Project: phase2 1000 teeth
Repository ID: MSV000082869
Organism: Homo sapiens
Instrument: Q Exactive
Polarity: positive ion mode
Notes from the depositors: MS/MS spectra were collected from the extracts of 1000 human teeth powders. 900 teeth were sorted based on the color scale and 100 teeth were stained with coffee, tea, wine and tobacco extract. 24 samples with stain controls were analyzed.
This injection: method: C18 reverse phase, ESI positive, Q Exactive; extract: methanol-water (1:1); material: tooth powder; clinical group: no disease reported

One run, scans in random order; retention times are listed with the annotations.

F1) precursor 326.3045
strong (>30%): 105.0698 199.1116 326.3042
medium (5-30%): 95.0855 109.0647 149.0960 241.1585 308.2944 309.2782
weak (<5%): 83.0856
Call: Composition C20H40NO2+; not identified further. Elutes at 364 s.
Peak assignments: 95.0855 = C7H11+; 105.0698 = C8H9+; 109.0647 = C7H9O+; 149.0960 = C10H13O+; 308.2944 = C20H38NO+; 309.2782 = C20H37O2+; 326.3042 = precursor

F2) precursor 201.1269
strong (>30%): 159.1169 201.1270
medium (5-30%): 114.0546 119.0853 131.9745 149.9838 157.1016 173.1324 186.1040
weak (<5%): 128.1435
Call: Composition C14H17O+; not identified further. Elutes at 357 s.
Peak assignments: 119.0853 = C9H11+; 157.1016 = C12H13+; 159.1169 = C12H15+; 173.1324 = C13H17+; 186.1040 = C13H14O+•; 201.1270 = precursor

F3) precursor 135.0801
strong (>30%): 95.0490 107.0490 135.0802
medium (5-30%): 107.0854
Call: Composition C9H11O+; not identified further. Likely class: Phenol ethers. Elutes at 361 s.
Peak assignments: 95.0490 = C6H7O+; 107.0490 = C7H7O+; 107.0854 = C8H11+; 135.0802 = precursor

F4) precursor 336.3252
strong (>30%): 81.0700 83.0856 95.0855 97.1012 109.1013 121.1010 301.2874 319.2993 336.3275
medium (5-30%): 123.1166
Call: Composition C22H42NO+; not identified further. Elutes at 357 s.
Peak assignments: 81.0700 = C6H9+; 83.0856 = C6H11+; 95.0855 = C7H11+; 97.1012 = C7H13+; 109.1013 = C8H13+; 121.1010 = C9H13+; 123.1166 = C9H15+; 301.2874 = C22H37+; 319.2993 = C22H39O+; 336.3275 = precursor

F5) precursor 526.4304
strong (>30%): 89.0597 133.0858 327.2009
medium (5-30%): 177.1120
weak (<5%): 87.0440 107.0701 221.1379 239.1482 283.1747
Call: Likely formula C27H56O8 ([M+NH4]+, ion C27H60NO8+). Likely class: Organooxygen compounds. Elutes at 360 s.
Ranked candidates for C27H56O8 [M+NH4]+: CCCCCCCCCCCCCOCCOCCOCCOCCOCCOCCOCCO (19%); CCCCCCCCCCCC(C)OCCOCCOCCOCCOCCOCCOCCO (in silico) (10%); other (71%)
Peak assignments: 239.1482 = C10H23O6+; 327.2009 = C14H31O8+

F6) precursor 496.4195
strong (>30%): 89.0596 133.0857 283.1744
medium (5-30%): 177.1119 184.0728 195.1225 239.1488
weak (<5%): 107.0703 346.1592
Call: Likely formula C26H54O7 ([M+NH4]+, ion C26H58NO7+). Likely class: Organooxygen compounds. Elutes at 381 s.
Ranked candidates for C26H54O7 [M+NH4]+: 3,6,9,12,15,18-Hexaoxadotriacontan-1-ol, CCCCCCCCCCCCCCOCCOCCOCCOCCOCCOCCO (30%); CCCCCCCCCCCCC(C)OCCOCCOCCOCCOCCOCCO (in silico) (7%); other (63%)
Peak assignments: 195.1225 = C8H19O5+; 239.1488 = C10H23O6+; 283.1744 = C12H27O7+

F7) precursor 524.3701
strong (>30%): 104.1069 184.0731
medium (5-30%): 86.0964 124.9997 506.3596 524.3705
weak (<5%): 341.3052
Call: LPC 18:0, C26H54NO7P, [M+H]+; lysophosphatidylcholine by its class-specific fragments. Elutes at 334 s.
Peak assignments: 86.0964 = C5H12N+; 104.1069 = C5H14NO+; 124.9997 = C2H6O4P+; 184.0731 = C5H15NO4P+; 506.3596 = C26H53NO6P+; 524.3705 = precursor

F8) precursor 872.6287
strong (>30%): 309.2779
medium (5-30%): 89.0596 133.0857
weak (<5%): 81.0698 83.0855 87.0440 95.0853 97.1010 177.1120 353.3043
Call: Likely formula C44H86O15 ([M+NH4]+, ion C44H90NO15+). Elutes at 397 s.
Ranked candidates for C44H86O15 [M+NH4]+: CCCCCCCCC=CCCCCCCCC(=O)OCCOCCOCCOCCOCCOCCOCCOCCOCCOCCOCCOCCOCCO (in silico) (20%); other (80%)
Peak assignments: 89.0596 = C4H9O2+; 133.0857 = C6H13O3+; 309.2779 = C20H37O2+

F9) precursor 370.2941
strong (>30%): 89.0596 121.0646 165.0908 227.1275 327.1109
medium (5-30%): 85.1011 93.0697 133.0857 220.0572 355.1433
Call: Likely formula C21H36O4 ([M+NH4]+, ion C21H40NO4+). Elutes at 337 s.
Peak assignments: 85.1011 = C6H13+; 93.0697 = C7H9+; 121.0646 = C8H9O+; 165.0908 = C10H13O2+; 227.1275 = C12H19O4+

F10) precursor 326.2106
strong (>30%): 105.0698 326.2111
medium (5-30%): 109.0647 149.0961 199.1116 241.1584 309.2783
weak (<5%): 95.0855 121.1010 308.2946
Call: Composition C21H28NO2+; not identified further. Elutes at 364 s.
Peak assignments: 95.0855 = C7H11+; 105.0698 = C8H9+; 109.0647 = C7H9O+; 121.1010 = C9H13+; 149.0961 = C10H13O+; 199.1116 = C14H15O+; 241.1584 = C17H21O+; 326.2111 = precursor

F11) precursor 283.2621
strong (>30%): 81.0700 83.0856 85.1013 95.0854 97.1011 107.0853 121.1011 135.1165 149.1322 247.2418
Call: Composition C18H35O2+; not identified further. Elutes at 407 s.
Peak assignments: 81.0700 = C6H9+; 83.0856 = C6H11+; 85.1013 = C6H13+; 95.0854 = C7H11+; 97.1011 = C7H13+; 107.0853 = C8H11+; 121.1011 = C9H13+; 135.1165 = C10H15+; 149.1322 = C11H17+; 247.2418 = C18H31+

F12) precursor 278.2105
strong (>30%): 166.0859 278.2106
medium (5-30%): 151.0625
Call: Best structure, with high confidence: 2-Ethylhexyl 4-(dimethylamino)benzoate, CCCCC(CC)COC(=O)c1ccc(N(C)C)cc1 (C17H27NO2, [M+H]+). Likely class: Benzene and substituted derivatives. Elutes at 379 s.
Ranked candidates for C17H27NO2 [M+H]+: 2-Ethylhexyl 4-(dimethylamino)benzoate, CCCCC(CC)COC(=O)c1ccc(N(C)C)cc1 (93%); other (7%)
Peak assignments: 151.0625 = C8H9NO2+•; 166.0859 = C9H12NO2+ from *OC(=O)c1ccc(N(C)C)cc1; 278.2106 = precursor

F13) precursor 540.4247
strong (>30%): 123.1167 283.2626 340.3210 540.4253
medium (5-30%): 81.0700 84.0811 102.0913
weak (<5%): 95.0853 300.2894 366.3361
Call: Composition C31H58NO6+; not identified further. Likely class: Fatty Acyls. Elutes at 353 s.
Peak assignments: 81.0700 = C6H9+; 84.0811 = C5H10N+; 102.0913 = C5H12NO+; 123.1167 = C9H15+; 283.2626 = C18H35O2+; 340.3210 = C21H42NO2+; 366.3361 = C23H44NO2+; 540.4253 = precursor

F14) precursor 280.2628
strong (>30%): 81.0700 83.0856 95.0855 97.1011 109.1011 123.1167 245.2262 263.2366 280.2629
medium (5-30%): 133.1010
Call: Composition C18H34NO+; not identified further. Likely class: Fatty Acyls. Elutes at 355 s.
Peak assignments: 81.0700 = C6H9+; 83.0856 = C6H11+; 95.0855 = C7H11+; 97.1011 = C7H13+; 109.1011 = C8H13+; 123.1167 = C9H15+; 133.1010 = C10H13+; 245.2262 = C18H29+; 263.2366 = C18H31O+; 280.2629 = precursor

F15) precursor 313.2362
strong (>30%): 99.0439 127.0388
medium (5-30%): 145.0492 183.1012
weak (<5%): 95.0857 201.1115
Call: Likely formula C18H32O4 ([M+H]+, ion C18H33O4+). Likely class: Fatty Acyls. Elutes at 395 s.
Peak assignments: 99.0439 = C5H7O2+; 127.0388 = C6H7O3+; 145.0492 = C6H9O4+; 183.1012 = C10H15O3+

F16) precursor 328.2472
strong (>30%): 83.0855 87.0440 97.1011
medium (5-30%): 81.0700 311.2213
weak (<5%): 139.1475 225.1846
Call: Composition C18H34NO4+; not identified further. Elutes at 386 s.
Peak assignments: 81.0700 = C6H9+; 83.0855 = C6H11+; 87.0440 = C4H7O2+; 97.1011 = C7H13+; 311.2213 = C18H31O4+

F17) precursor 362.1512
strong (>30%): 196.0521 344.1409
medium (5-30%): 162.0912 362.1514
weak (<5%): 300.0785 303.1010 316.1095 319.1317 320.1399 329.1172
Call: Likely formula C20H24ClNO3 ([M+H]+, ion C20H25ClNO3+). Elutes at 326 s.
Peak assignments: 162.0912 = C10H12NO+; 196.0521 = C10H11ClNO+; 316.1095 = C18H19ClNO2+; 320.1399 = C18H23ClNO2+; 344.1409 = C20H23ClNO2+; 362.1514 = precursor

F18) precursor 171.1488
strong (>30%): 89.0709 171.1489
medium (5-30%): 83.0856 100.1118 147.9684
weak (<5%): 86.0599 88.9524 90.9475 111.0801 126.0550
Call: Likely formula C9H18N2O ([M+H]+, ion C9H19N2O+). Elutes at 375 s.
Ranked candidates for C9H18N2O [M+H]+: 1-Cyclohexyl-3-ethylurea, CCNC(=O)NC1CCCCC1 (23%); 2-amino-N-cyclohexylpropanamide, CC(N)C(=O)NC1CCCCC1 (7%); other (70%)
Peak assignments: 83.0856 = C6H11+; 89.0709 = C3H9N2O+; 100.1118 = C6H14N+; 171.1489 = precursor

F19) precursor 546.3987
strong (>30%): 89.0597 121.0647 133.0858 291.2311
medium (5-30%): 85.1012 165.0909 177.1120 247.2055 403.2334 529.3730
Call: Composition C29H56NO8+; not identified further. Likely class: Benzene and substituted derivatives. Elutes at 338 s.
Peak assignments: 85.1012 = C6H13+; 121.0647 = C8H9O+; 165.0909 = C10H13O2+; 247.2055 = C17H27O+; 291.2311 = C19H31O2+; 403.2334 = C20H35O8+; 529.3730 = C29H53O8+

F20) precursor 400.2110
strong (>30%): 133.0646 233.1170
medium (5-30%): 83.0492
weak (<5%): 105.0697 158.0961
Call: Likely formula C23H26O5 ([M+NH4]+, ion C23H30NO5+). Likely class: Benzene and substituted derivatives. Elutes at 337 s.
Peak assignments: 83.0492 = C5H7O+; 133.0646 = C9H9O+; 233.1170 = C14H17O3+

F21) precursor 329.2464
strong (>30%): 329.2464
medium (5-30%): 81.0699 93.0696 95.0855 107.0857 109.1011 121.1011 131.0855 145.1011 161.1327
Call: Composition C22H33O2+; not identified further. Elutes at 376 s.
Peak assignments: 81.0699 = C6H9+; 93.0696 = C7H9+; 95.0855 = C7H11+; 107.0857 = C8H11+; 109.1011 = C8H13+; 121.1011 = C9H13+; 131.0855 = C10H11+; 145.1011 = C11H13+; 161.1327 = C12H17+; 329.2464 = precursor

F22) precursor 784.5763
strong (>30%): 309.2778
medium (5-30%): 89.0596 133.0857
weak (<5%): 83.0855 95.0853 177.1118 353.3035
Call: Likely formula C40H78O13 ([M+NH4]+, ion C40H82NO13+). Elutes at 400 s.
Ranked candidates for C40H78O13 [M+NH4]+: CCCCCCCCC=CCCCCCCCC(=O)OCCOCCOCCOCCOCCOCCOCCOCCOCCOCCOCCO (in silico) (20%); other (80%)
Peak assignments: 89.0596 = C4H9O2+; 133.0857 = C6H13O3+; 309.2778 = C20H37O2+

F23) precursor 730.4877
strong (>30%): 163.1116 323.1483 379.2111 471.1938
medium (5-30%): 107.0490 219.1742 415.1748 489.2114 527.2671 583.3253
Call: Likely formula C42H64O9 ([M+NH4]+, ion C42H68NO9+). Elutes at 413 s.
Ranked candidates for C42H64O9 [M+NH4]+: CCC(=O)OCC(CO)(COC(=O)CCc1cc(C(C)(C)C)c(O)c(C(C)(C)C)c1)COC(=O)CCc1cc(C(C)(C)C)c(O)c(C(C)(C)C)c1 (in silico) (12%); CC(C)(C)c1cc(CCC(=O)OCC(CO)(COCC2CO2)COC(=O)CCc2cc(C(C)(C)C)c(O)c(C(C)(C)C)c2)cc(C(C)(C)C)c1O (in silico) (8%); other (80%)
Peak assignments: 107.0490 = C7H7O+; 163.1116 = C11H15O+; 219.1742 = C15H23O+; 323.1483 = C17H23O6+; 379.2111 = C21H31O6+; 415.1748 = C23H27O7+; 489.2114 = C26H33O9+

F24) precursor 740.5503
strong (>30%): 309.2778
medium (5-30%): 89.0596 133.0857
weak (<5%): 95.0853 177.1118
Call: Likely formula C38H74O12 ([M+NH4]+, ion C38H78NO12+). Likely class: Fatty Acyls. Elutes at 402 s.
Ranked candidates for C38H74O12 [M+NH4]+: CCCCCCCCC=CCCCCCCCC(=O)OCCOCCOCCOCCOCCOCCOCCOCCOCCOCCO (in silico) (22%); other (78%)
Peak assignments: 89.0596 = C4H9O2+; 133.0857 = C6H13O3+; 309.2778 = C20H37O2+

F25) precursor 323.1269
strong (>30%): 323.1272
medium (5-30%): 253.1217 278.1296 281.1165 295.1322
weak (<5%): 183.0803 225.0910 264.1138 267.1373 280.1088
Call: Composition C20H19O4+; not identified further. Elutes at 335 s.
Peak assignments: 183.0803 = C13H11O+; 225.0910 = C15H13O2+; 253.1217 = C17H17O2+; 264.1138 = C18H16O2+•; 267.1373 = C18H19O2+; 278.1296 = C19H18O2+•; 280.1088 = C18H16O3+•; 281.1165 = C18H17O3+; 295.1322 = C19H19O3+; 323.1272 = precursor

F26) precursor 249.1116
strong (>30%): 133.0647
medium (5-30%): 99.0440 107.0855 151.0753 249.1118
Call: Likely formula C14H16O4 ([M+H]+, ion C14H17O4+). Elutes at 346 s.
Peak assignments: 99.0440 = C5H7O2+; 107.0855 = C8H11+; 133.0647 = C9H9O+; 151.0753 = C9H11O2+; 249.1118 = precursor

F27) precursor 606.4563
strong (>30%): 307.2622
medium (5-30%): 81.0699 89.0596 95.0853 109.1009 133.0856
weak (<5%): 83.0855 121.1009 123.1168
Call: Likely formula C32H60O9 ([M+NH4]+, ion C32H64NO9+). Likely class: Fatty Acyls. Elutes at 384 s.
Ranked candidates for C32H60O9 [M+NH4]+: CCCCCC=CCC=CCCCCCCCC(=O)OCCOCCOCCOCCOCCOCCOCCO (in silico) (18%); other (82%)
Peak assignments: 81.0699 = C6H9+; 95.0853 = C7H11+; 109.1009 = C8H13+; 307.2622 = C20H35O2+

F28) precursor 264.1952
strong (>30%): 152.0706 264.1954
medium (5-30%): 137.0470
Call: Likely formula C16H25NO2 ([M+H]+, ion C16H26NO2+). Elutes at 351 s.
Peak assignments: 137.0470 = C7H7NO2+•; 152.0706 = C8H10NO2+; 264.1954 = precursor

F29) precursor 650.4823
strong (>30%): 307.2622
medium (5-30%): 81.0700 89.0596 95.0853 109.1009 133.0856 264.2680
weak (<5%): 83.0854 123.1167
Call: Likely formula C34H64O10 ([M+NH4]+, ion C34H68NO10+). Likely class: Fatty Acyls. Elutes at 383 s.
Ranked candidates for C34H64O10 [M+NH4]+: CCCCCC=CCC=CCCCCCCCC(=O)OCCOCCOCCOCCOCCOCCOCCOCCO (in silico) (19%); other (81%)
Peak assignments: 81.0700 = C6H9+; 95.0853 = C7H11+; 109.1009 = C8H13+; 264.2680 = C18H34N+; 307.2622 = C20H35O2+

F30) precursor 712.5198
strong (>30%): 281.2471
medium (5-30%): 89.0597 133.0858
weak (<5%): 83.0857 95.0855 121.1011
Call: Likely formula C36H70O12 ([M+NH4]+, ion C36H74NO12+). Likely class: Fatty Acyls. Elutes at 370 s.
Ranked candidates for C36H70O12 [M+NH4]+: CCCCCCC(O)CC=CCCCCCCCC(=O)OCCOCCOCCOCCOCCOCCOCCOCCOCCO (in silico) (7%); CCCCCCC=CCCCCCCCC(=O)OCCOCCOCCOCCOCCOCCOCCOCCOCCOCCO (in silico) (3%); other (90%)
Peak assignments: 89.0597 = C4H9O2+; 133.0858 = C6H13O3+; 281.2471 = C18H33O2+

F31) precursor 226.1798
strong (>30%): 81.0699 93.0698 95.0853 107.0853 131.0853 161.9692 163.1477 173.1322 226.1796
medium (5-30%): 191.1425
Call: Composition C13H24NO2+; not identified further. Elutes at 398 s.
Peak assignments: 81.0699 = C6H9+; 93.0698 = C7H9+; 95.0853 = C7H11+; 107.0853 = C8H11+; 131.0853 = C10H11+; 163.1477 = C12H19+; 173.1322 = C13H17+; 191.1425 = C13H19O+; 226.1796 = precursor

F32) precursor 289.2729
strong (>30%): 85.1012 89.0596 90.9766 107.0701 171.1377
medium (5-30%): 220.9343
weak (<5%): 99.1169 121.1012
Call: Likely formula C17H36O3 ([M+H]+, ion C17H37O3+). Likely class: Organooxygen compounds. Elutes at 349 s.
Ranked candidates for C17H36O3 [M+H]+: 2-(2-tridecoxyethoxy)ethanol, CCCCCCCCCCCCCOCCOCCO (39%); 2-[2-(11-methyldodecoxy)ethoxy]ethanol, CC(C)CCCCCCCCCCOCCOCCO (4%); CCC(C)CCCCCCCCCOCCOCCO (in silico) (3%); other (54%)
Peak assignments: 85.1012 = C6H13+; 99.1169 = C7H15+; 107.0701 = C4H11O3+

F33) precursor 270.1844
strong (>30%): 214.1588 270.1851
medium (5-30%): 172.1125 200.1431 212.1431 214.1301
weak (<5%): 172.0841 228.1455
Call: Best ion formula, uncertain: C18H24NO+. Elutes at 342 s.
Ranked candidates for C18H25NO2 [M+H-H2O]+: Allylprodine, C=CCC1CN(C)CCC1(OC(=O)CC)c1ccccc1 (30%); other (70%)
Peak assignments: 172.1125 = C12H14N+; 200.1431 = C14H18N+; 212.1431 = C15H18N+; 214.1588 = C15H20N+; 270.1851 = precursor

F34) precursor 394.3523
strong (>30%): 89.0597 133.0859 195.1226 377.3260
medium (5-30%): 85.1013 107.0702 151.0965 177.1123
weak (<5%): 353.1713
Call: Likely formula C21H44O5 ([M+NH4]+, ion C21H48NO5+). Likely class: Organooxygen compounds. Elutes at 369 s.
Ranked candidates for C21H44O5 [M+NH4]+: 2-[2-[2-(2-tridecoxyethoxy)ethoxy]ethoxy]ethanol, CCCCCCCCCCCCCOCCOCCOCCOCCO (13%); 2-[2-[2-(2-tridecan-7-yloxyethoxy)ethoxy]ethoxy]ethanol, CCCCCCC(CCCCCC)OCCOCCOCCOCCO (6%); CCCCCCCCCCCC(C)OCCOCCOCCOCCO (in silico) (4%); other (77%)
Peak assignments: 85.1013 = C6H13+; 107.0702 = C4H11O3+; 151.0965 = C6H15O4+; 195.1226 = C8H19O5+; 377.3260 = C21H45O5+

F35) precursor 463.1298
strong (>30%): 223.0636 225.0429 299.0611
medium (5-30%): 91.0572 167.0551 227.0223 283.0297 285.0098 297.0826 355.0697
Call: Composition C23H22F3N2O3S+; not identified further. Elutes at 370 s.
Peak assignments: 91.0572 = C4H11S+; 299.0611 = C16H9F2N2O2+

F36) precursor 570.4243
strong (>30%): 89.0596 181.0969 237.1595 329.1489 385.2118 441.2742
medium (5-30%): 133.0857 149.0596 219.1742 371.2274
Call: Level 3: C34H52N2O4 | [M+NH4]+ | Antioxidant 1024 or isomer | CC(C)(C)c1cc(CCC(=O)NNC(=O)CCc2cc(C(C)(C)C)c(O)c(C(C)(C)C)c2)cc(C(C)(C)C)c1O. Elutes at 358 s.
Peak assignments: 149.0596 = C9H9O2+; 181.0969 = C9H13N2O2+; 219.1742 = C15H23O+; 237.1595 = C13H21N2O2+; 329.1489 = C18H21N2O4+; 385.2118 = C22H29N2O4+; 441.2742 = C26H37N2O4+

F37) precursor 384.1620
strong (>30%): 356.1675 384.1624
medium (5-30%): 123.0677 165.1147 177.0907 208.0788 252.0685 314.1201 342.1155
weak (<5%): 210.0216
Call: Precursor ion composition C22H26NO3S+; no structure assigned. Elutes at 333 s.
Peak assignments: 165.1147 = C10H15NO+•; 177.0907 = C11H13O2+; 208.0788 = C11H14NOS+; 210.0216 = C9H8NO3S+; 252.0685 = C12H14NO3S+; 314.1201 = C18H20NO2S+; 342.1155 = C19H20NO3S+; 356.1675 = C21H26NO2S+; 384.1624 = precursor
